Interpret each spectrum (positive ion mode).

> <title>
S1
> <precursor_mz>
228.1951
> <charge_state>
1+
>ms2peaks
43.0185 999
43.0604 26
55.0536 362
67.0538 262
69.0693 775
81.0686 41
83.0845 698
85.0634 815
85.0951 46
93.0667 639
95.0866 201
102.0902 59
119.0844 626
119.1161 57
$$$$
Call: Composition C13H26NO2+; not identified further.
Annotated peaks: 43.0185: C2H3O+ | 55.0536: C4H7+ | 67.0538: C5H7+ | 69.0693: C5H9+ | 81.0686: C6H9+ | 83.0845: C6H11+ | 102.0902: C5H12NO+ | 119.0844: C9H11+

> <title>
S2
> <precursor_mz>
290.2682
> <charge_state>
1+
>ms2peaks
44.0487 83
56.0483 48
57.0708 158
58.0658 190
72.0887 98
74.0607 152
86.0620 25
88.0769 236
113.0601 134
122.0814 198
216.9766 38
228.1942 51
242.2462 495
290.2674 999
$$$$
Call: Composition C16H36NO3+; not identified further.
Ranked candidates for C16H36NO3 [M]+: dodecyl-hydroxy-bis(2-hydroxyethyl)azanium, CCCCCCCCCCCC[N+](O)(CCO)CCO, p=30% | CCCCCCCCCCCC[N+](CO)(CO)CCO (in silico), p=8% | not listed, p=62%
Annotated peaks: 44.0487: C2H6N+ | 56.0483: C3H6N+ | 57.0708: C4H9+ | 58.0658: C3H8N+ | 74.0607: C3H8NO+ | 113.0601: C6H9O2+ | 122.0814: C4H12NO3+ | 228.1942: C13H26NO2+ | 242.2462: C15H32NO+ | 290.2674: precursor

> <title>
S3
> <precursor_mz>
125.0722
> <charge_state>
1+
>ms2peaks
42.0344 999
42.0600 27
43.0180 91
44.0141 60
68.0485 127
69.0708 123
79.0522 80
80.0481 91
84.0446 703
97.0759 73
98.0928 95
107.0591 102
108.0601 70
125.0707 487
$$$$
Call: Composition C6H9N2O+; not identified further.
Annotated peaks: 42.0344: C2H4N+ | 43.0180: C2H3O+ | 44.0141: CH2NO+ | 68.0485: C4H6N+ | 69.0708: C5H9+ | 84.0446: C4H6NO+ | 97.0759: C5H9N2+ | 107.0591: C6H7N2+ | 125.0707: precursor

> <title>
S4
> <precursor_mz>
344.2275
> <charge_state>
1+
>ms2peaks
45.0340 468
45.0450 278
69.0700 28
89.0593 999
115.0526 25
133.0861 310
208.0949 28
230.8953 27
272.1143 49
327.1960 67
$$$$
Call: heptaethylene glycol, OCCOCCOCCOCCOCCOCCOCCO; C14H30O8, [M+NH4]+. No standard was run.
Ranked candidates for C14H30O8 [M+NH4]+: heptaethylene glycol, OCCOCCOCCOCCOCCOCCOCCO, p=97% | not listed, p=3%
Annotated peaks: 45.0340: C2H5O+ | 89.0593: C4H9O2+ (*CCOCCO) | 133.0861: C6H13O3+ (*CCOCCOCCO)

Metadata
Sample origin: Homo sapiens
MS platform: 6545 Q-TOF LC/MS
Dataset: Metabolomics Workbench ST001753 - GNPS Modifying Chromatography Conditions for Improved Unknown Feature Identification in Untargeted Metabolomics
